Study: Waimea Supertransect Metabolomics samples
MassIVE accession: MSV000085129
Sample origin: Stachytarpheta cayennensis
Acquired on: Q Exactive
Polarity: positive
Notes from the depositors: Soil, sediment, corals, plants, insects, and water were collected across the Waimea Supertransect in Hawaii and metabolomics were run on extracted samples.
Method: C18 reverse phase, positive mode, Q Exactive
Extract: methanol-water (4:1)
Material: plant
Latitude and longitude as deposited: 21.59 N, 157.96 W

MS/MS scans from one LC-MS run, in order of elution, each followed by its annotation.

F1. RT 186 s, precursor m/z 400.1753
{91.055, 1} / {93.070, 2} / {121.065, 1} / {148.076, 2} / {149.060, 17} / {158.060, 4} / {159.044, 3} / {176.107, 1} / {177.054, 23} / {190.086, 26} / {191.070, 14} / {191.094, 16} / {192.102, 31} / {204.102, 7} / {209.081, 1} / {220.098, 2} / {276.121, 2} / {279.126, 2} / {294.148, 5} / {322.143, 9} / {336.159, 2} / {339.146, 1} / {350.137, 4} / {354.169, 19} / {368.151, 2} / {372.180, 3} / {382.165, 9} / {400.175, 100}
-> Composition C22H26NO6+; not identified further. (p = 1.00).
Peaks: 91.055 = C7H7+ | 93.070 = C7H9+ | 121.065 = C8H9O+ | 148.076 = C9H10NO+ | 149.060 = C9H9O2+ | 158.060 = C10H8NO+ | 159.044 = C10H7O2+ | 176.107 = C11H14NO+ | 177.054 = C10H9O3+ | 190.086 = C11H12NO2+ | 191.070 = C11H11O3+ | 191.094 = C11H13NO2+• | 192.102 = C11H14NO2+ | 204.102 = C12H14NO2+ | 209.081 = C11H13O4+ | 220.098 = C12H14NO3+ | 294.148 = C19H20NO2+ | 322.143 = C20H20NO3+ (loss of C2H6O3) | 336.159 = C21H22NO3+ (loss of CH2O2 + H2O) | 354.169 = C21H24NO4+ (loss of CH2O2) | 372.180 = C21H26NO5+ (loss of CO) | 382.165 = C22H24NO5+ (loss of H2O) | 400.175 = C22H26NO6+ precursor

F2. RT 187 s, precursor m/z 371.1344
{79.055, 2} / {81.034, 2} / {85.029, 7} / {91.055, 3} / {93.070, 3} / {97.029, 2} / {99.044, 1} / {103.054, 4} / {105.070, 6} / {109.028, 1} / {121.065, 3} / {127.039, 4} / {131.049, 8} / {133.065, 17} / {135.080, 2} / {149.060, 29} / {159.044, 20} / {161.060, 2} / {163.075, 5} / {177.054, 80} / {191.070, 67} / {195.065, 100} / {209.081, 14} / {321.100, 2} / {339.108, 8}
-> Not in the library, but it fragments like Dehydrologanin (COC(=O)C1=COC(OC2OC(CO)C(O)C(O)C2O)C2C(C)C(=O)CC12) offset by -18.0106 = -H2O. 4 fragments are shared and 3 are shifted. That gives C17H23O9+. The link is tentative.
Peaks: 91.055 = C7H7+ | 103.054 = C8H7+ | 121.065 = C8H9O+ | 131.049 = C9H7O+ | 133.065 = C9H9O+ | 149.060 = C9H9O2+ | 159.044 = C10H7O2+ | 163.075 = C10H11O2+ | 177.054 = C10H9O3+ | 191.070 = C11H11O3+ | 195.065 = C10H11O4+ | 209.081 = C11H13O4+ | 339.108 = C16H19O8+ (loss of CH4O)

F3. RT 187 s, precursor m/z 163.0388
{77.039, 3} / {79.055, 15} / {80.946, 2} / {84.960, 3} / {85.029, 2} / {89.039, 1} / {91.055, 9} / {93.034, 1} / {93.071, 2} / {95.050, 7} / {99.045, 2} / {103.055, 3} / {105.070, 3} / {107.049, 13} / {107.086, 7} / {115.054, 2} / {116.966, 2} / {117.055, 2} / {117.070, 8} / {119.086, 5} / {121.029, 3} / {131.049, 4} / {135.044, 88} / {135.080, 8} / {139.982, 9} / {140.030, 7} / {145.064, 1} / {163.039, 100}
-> Composition C9H7O3+; not identified further. (p = 1.00).
Peaks: 79.055 = C6H7+ (loss of C3O3) | 91.055 = C7H7+ (loss of C2O3) | 107.049 = C7H7O+ (loss of C2O2) | 135.044 = C8H7O2+ (loss of CO) | 163.039 = C9H7O3+ precursor

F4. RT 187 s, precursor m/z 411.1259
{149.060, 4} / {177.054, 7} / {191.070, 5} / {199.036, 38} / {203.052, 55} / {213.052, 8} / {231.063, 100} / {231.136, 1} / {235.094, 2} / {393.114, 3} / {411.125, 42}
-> Likely formula C17H24O10 ([M+Na]+, ion C17H24NaO10+). (p = 0.97).
Peaks: 177.054 = C10H9O3+ | 191.070 = C11H11O3+ | 199.036 = C10H8NaO3+ | 203.052 = C6H12NaO6+ | 213.052 = C11H10NaO3+ | 231.063 = C11H12NaO4+ | 411.125 = C17H24NaO10+ precursor
Possible structures for C17H24O10 [M+Na]+ (probability): COC(=O)C1=COC(OC2OC(CO)C(O)C(O)C2O)C2C1=CCC2(C)O: 0.10 | other: 0.90

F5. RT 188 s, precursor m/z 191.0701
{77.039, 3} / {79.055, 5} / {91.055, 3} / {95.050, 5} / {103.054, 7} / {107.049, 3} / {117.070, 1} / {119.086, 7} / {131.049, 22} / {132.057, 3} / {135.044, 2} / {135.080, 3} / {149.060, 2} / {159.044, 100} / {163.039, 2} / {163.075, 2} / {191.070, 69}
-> Level 3: related to the [M+H-H2O]+ ion of IsoFerulic acid, COc1ccc(C=CC(=O)O)cc1O, with +CH2 (+14.0157 Da). (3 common, 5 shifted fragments) Ion formula C11H11O3+. The link is tentative. Possibly an in-source product of F2.
Peaks: 103.054 = C8H7+ (loss of C3H4O3) | 117.070 = C9H9+ (loss of C2H2O3) | 119.086 = C9H11+ (loss of C2O3) | 131.049 = C9H7O+ (loss of C2H4O2) | 135.044 = C8H7O2+ (loss of C3H4O) | 135.080 = C9H11O+ (loss of C2O2) | 149.060 = C9H9O2+ (loss of C2H2O) | 159.044 = C10H7O2+ (loss of CH4O) | 163.039 = C9H7O3+ (loss of C2H4) | 163.075 = C10H11O2+ (loss of CO) | 191.070 = C11H11O3+ precursor

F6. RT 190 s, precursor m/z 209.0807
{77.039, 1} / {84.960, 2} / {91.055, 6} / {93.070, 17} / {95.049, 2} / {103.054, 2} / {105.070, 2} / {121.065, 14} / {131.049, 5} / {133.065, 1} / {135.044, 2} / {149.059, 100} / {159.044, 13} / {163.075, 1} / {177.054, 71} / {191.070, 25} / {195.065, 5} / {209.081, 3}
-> Composition C11H13O4+; not identified further. (p = 1.00).
Peaks: 91.055 = C7H7+ | 93.070 = C7H9+ | 121.065 = C8H9O+ (loss of C3H4O3) | 131.049 = C9H7O+ (loss of C2H6O3) | 149.059 = C9H9O2+ (loss of C2H4O2) | 159.044 = C10H7O2+ (loss of CH6O2) | 177.054 = C10H9O3+ (loss of CH4O) | 191.070 = C11H11O3+ (loss of H2O) | 195.065 = C10H11O4+ (loss of CH2) | 209.081 = C11H13O4+ precursor

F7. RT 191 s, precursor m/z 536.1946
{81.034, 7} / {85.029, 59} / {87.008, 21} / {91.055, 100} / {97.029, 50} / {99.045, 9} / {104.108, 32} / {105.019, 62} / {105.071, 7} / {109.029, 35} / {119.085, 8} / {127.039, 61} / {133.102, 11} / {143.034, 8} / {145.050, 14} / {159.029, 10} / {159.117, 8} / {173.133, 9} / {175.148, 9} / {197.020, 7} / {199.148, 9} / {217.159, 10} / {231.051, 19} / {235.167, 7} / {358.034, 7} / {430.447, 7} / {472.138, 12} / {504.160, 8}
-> Composition C22H34NO14+; not identified further. Class: Organooxygen compounds. (p = 1.00).
Peaks: 81.034 = C5H5O+ | 85.029 = C4H5O2+ | 87.008 = C3H3O3+ | 91.055 = C7H7+ | 97.029 = C5H5O2+ | 99.045 = C5H7O2+ | 105.019 = C3H5O4+ | 105.071 = C8H9+ | 109.029 = C6H5O2+ | 119.085 = C9H11+ | 127.039 = C6H7O3+ | 133.102 = C10H13+ | 143.034 = C6H7O4+ | 145.050 = C6H9O4+ | 159.029 = C6H7O5+ | 159.117 = C12H15+ | 173.133 = C13H17+ | 175.148 = C13H19+ | 199.148 = C15H19+ | 217.159 = C15H21O+ | 231.051 = C9H11O7+

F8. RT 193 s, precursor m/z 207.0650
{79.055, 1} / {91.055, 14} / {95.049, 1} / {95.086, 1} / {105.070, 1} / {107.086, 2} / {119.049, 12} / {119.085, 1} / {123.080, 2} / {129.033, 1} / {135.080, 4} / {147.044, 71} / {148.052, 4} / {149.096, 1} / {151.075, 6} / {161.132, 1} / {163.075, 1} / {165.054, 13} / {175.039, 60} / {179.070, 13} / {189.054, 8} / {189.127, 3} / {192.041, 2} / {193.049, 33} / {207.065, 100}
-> Composition C11H11O4+; not identified further. (p = 1.00).
Peaks: 91.055 = C7H7+ | 119.049 = C8H7O+ (loss of C3H4O3) | 135.080 = C9H11O+ (loss of C2O3) | 147.044 = C9H7O2+ (loss of C2H4O2) | 151.075 = C9H11O2+ (loss of C2O2) | 165.054 = C9H9O3+ (loss of C2H2O) | 175.039 = C10H7O3+ (loss of CH4O) | 179.070 = C10H11O3+ (loss of CO) | 189.054 = C11H9O3+ (loss of H2O) | 193.049 = C10H9O4+ (loss of CH2) | 207.065 = C11H11O4+ precursor

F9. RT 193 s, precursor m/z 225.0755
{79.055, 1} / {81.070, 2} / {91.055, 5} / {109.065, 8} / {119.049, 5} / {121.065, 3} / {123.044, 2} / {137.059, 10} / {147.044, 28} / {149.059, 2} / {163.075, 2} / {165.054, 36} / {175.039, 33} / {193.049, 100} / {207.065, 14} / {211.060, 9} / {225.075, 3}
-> Likely formula C11H12O5 ([M+H]+, ion C11H13O5+). (p = 0.86).
Peaks: 91.055 = C7H7+ | 109.065 = C7H9O+ | 119.049 = C8H7O+ | 137.059 = C8H9O2+ (loss of C3H4O3) | 147.044 = C9H7O2+ (loss of C2H6O3) | 165.054 = C9H9O3+ (loss of C2H4O2) | 175.039 = C10H7O3+ (loss of CH6O2) | 193.049 = C10H9O4+ (loss of CH4O) | 207.065 = C11H11O4+ (loss of H2O) | 211.060 = C10H11O5+ (loss of CH2) | 225.075 = C11H13O5+ precursor
Possible structures for C11H12O5 [M+H]+ (probability): COC1OC(=O)c2c(O)c(C)c(O)c(C)c21 (in silico): 0.07 | COC(=O)C1=COC2OCC34OC3CC1C24: 0.06 | COC(=O)c1c(C)cc(=O)c(O)c(O)c1C: 0.04 | other: 0.83

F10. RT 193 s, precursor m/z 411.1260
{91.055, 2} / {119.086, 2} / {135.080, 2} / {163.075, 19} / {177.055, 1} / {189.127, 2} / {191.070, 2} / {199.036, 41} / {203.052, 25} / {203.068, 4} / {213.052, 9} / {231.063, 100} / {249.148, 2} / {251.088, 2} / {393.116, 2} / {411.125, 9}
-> Likely formula C17H24O10 ([M+Na]+, ion C17H24NaO10+). (p = 0.97).
Peaks: 163.075 = C10H11O2+ | 199.036 = C10H8NaO3+ | 203.052 = C6H12NaO6+ | 203.068 = C10H12NaO3+ | 213.052 = C11H10NaO3+ | 231.063 = C11H12NaO4+ | 411.125 = C17H24NaO10+ precursor
Possible structures for C17H24O10 [M+Na]+ (probability): COC(=O)C1=COC(OC2OC(CO)C(O)C(O)C2O)C2C1=CCC2(C)O: 0.10 | other: 0.90

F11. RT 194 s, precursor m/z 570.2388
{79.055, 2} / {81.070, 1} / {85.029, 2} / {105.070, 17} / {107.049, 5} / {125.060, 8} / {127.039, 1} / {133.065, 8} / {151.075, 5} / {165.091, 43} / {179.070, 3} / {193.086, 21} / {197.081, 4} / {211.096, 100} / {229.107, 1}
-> Likely formula C23H36O15 ([M+NH4]+, ion C23H40NO15+). Class: Prenol lipids. (p = 0.99).
Peaks: 105.070 = C8H9+ | 107.049 = C7H7O+ | 125.060 = C7H9O2+ | 133.065 = C9H9O+ | 151.075 = C9H11O2+ | 165.091 = C10H13O2+ | 193.086 = C11H13O3+ | 197.081 = C10H13O4+ | 211.096 = C11H15O4+

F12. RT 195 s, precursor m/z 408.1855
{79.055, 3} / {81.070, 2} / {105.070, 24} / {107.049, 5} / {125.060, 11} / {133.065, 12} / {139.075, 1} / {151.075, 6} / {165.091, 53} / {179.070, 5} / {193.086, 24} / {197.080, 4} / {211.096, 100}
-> Likely formula C17H26O10 ([M+NH4]+, ion C17H30NO10+). Class: Prenol lipids. (p = 1.00).
Peaks: 105.070 = C8H9+ | 107.049 = C7H7O+ | 125.060 = C7H9O2+ | 133.065 = C9H9O+ | 151.075 = C9H11O2+ | 165.091 = C10H13O2+ | 179.070 = C10H11O3+ | 193.086 = C11H13O3+ | 211.096 = C11H15O4+
Possible structures for C17H26O10 [M+NH4]+ (probability): Mussaenoside, COC(=O)C1=COC(OC2OC(CO)C(O)C(O)C2O)C2C1CCC2(C)O: 0.13 | COC(=O)C1COC(OC2OC(CO)C(O)C(O)C2O)C2C(CO)=CCC12: 0.09 | other: 0.78

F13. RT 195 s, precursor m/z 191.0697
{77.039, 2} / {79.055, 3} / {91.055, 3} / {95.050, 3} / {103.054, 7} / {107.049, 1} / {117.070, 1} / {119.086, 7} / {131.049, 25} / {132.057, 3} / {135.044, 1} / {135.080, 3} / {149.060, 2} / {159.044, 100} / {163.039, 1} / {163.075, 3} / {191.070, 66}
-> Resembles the [M+H-H2O]+ spectrum of Sinapyl alcohol (COc1cc(C=CCO)cc(OC)c1O, m/z 193.0859); the precursor differs by -H2. (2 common, 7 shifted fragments) Ion formula C11H11O3+. Treat the relationship as a lead only.
Peaks: 77.039 = C6H5+ | 79.055 = C6H7+ | 91.055 = C7H7+ | 95.050 = C6H7O+ (loss of C5H4O2) | 103.054 = C8H7+ (loss of C3H4O3) | 107.049 = C7H7O+ (loss of C4H4O2) | 117.070 = C9H9+ (loss of C2H2O3) | 119.086 = C9H11+ (loss of C2O3) | 131.049 = C9H7O+ (loss of C2H4O2) | 135.044 = C8H7O2+ (loss of C3H4O) | 135.080 = C9H11O+ (loss of C2O2) | 149.060 = C9H9O2+ (loss of C2H2O) | 159.044 = C10H7O2+ (loss of CH4O) | 163.039 = C9H7O3+ (loss of C2H4) | 163.075 = C10H11O2+ (loss of CO) | 191.070 = C11H11O3+ precursor

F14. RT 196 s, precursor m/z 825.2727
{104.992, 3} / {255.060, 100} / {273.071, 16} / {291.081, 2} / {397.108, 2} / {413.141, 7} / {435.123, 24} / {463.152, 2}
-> Unknown.

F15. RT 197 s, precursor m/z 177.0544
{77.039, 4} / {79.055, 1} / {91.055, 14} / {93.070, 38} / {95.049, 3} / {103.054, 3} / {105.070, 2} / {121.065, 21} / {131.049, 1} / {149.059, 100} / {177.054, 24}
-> Composition C10H9O3+; not identified further. Class: Benzofurans. (p = 1.00).
Peaks: 91.055 = C7H7+ (loss of C3H2O3) | 93.070 = C7H9+ (loss of C3O3) | 121.065 = C8H9O+ (loss of C2O2) | 149.059 = C9H9O2+ (loss of CO) | 177.054 = C10H9O3+ precursor

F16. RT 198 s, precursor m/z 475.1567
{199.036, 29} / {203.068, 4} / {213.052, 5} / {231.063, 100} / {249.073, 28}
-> Composition C22H28NaO10+; not identified further. Class: Prenol lipids. (p = 0.98).
Peaks: 199.036 = C10H8NaO3+ | 213.052 = C11H10NaO3+ | 231.063 = C11H12NaO4+ | 249.073 = C11H14NaO5+
Possible structures for C11H14O5 [2M+Na]+ (probability): Genipin, COC(=O)C1=COC(O)C2C(CO)=CCC12: 0.30 | other: 0.70

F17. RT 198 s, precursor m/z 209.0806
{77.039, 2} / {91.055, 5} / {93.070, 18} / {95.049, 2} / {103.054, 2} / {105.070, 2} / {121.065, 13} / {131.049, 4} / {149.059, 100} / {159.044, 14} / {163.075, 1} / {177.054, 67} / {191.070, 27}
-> Composition C11H13O4+; not identified further. (p = 1.00).
Peaks: 91.055 = C7H7+ | 93.070 = C7H9+ | 121.065 = C8H9O+ (loss of C3H4O3) | 149.059 = C9H9O2+ (loss of C2H4O2) | 159.044 = C10H7O2+ (loss of CH6O2) | 177.054 = C10H9O3+ (loss of CH4O) | 191.070 = C11H11O3+ (loss of H2O)

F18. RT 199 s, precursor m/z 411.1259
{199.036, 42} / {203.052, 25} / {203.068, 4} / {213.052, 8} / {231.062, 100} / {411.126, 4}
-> Likely formula C17H24O10 ([M+Na]+, ion C17H24NaO10+). Class: Prenol lipids. (p = 0.99).
Peaks: 199.036 = C10H8NaO3+ | 203.052 = C6H12NaO6+ | 213.052 = C11H10NaO3+ | 231.062 = C11H12NaO4+ | 411.126 = C17H24NaO10+ precursor
Possible structures for C17H24O10 [M+Na]+ (probability): COC(=O)C1=COC(OC2OC(CO)C(O)C(O)C2O)C2C1=CCC2(C)O: 0.06 | Geniposide, COC(=O)C1=COC(OC2OC(CO)C(O)C(O)C2O)C2C(CO)=CCC12: 0.04 | other: 0.90

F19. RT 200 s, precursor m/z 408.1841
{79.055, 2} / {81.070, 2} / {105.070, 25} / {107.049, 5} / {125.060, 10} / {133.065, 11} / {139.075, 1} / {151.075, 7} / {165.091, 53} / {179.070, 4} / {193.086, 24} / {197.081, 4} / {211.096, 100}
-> Likely formula C17H26O10 ([M+NH4]+, ion C17H30NO10+). Class: Prenol lipids. (p = 1.00).
Peaks: 105.070 = C8H9+ | 107.049 = C7H7O+ | 125.060 = C7H9O2+ | 133.065 = C9H9O+ | 151.075 = C9H11O2+ | 165.091 = C10H13O2+ | 179.070 = C10H11O3+ | 193.086 = C11H13O3+ | 211.096 = C11H15O4+
Possible structures for C17H26O10 [M+NH4]+ (probability): Mussaenoside, COC(=O)C1=COC(OC2OC(CO)C(O)C(O)C2O)C2C1CCC2(C)O: 0.13 | COC(=O)C1COC(OC2OC(CO)C(O)C(O)C2O)C2C(CO)=CCC12: 0.09 | other: 0.78

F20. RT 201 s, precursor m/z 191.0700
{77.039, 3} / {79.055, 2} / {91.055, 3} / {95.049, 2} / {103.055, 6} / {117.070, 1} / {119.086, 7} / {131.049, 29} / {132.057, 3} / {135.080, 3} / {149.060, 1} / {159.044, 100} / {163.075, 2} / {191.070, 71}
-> Composition C11H11O3+; not identified further. (p = 1.00).
Peaks: 103.055 = C8H7+ (loss of C3H4O3) | 119.086 = C9H11+ (loss of C2O3) | 131.049 = C9H7O+ (loss of C2H4O2) | 159.044 = C10H7O2+ (loss of CH4O) | 191.070 = C11H11O3+ precursor

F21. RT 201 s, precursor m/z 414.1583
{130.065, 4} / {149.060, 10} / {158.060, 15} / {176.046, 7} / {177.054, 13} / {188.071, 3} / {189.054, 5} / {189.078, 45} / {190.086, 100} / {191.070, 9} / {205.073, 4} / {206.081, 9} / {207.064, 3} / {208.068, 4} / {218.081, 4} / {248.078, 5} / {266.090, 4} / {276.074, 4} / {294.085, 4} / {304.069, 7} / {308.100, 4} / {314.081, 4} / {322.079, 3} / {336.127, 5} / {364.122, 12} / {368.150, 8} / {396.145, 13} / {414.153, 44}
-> Not annotated.

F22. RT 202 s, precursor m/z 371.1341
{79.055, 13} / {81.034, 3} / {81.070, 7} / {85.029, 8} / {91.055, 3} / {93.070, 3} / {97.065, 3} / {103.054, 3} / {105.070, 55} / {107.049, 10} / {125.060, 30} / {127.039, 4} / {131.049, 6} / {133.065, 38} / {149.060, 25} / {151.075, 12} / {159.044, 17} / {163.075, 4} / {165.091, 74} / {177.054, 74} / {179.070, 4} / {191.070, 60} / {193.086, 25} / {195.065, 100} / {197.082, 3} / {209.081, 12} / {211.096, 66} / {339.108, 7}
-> Composition C17H23O9+; not identified further. (p = 1.00).
Peaks: 79.055 = C6H7+ | 81.070 = C6H9+ | 85.029 = C4H5O2+ | 105.070 = C8H9+ | 107.049 = C7H7O+ | 125.060 = C7H9O2+ | 131.049 = C9H7O+ | 133.065 = C9H9O+ | 149.060 = C9H9O2+ | 151.075 = C9H11O2+ | 159.044 = C10H7O2+ | 163.075 = C10H11O2+ | 165.091 = C10H13O2+ | 177.054 = C10H9O3+ | 179.070 = C10H11O3+ | 191.070 = C11H11O3+ | 193.086 = C11H13O3+ | 195.065 = C10H11O4+ | 209.081 = C11H13O4+ | 211.096 = C11H15O4+ | 339.108 = C16H19O8+ (loss of CH4O)
Possible structures (probability): Verbenalin, COC(=O)C1=COC(OC2OC(CO)C(O)C(O)C2O)C2C(C)CC(=O)C12 as [M+H-H2O]+: 0.17 | COC(=O)C1=COC(OC2OC3COC(C3O)C2O)C2C(C)C(=O)CC12 as [M+H]+: 0.04 | other: 0.79
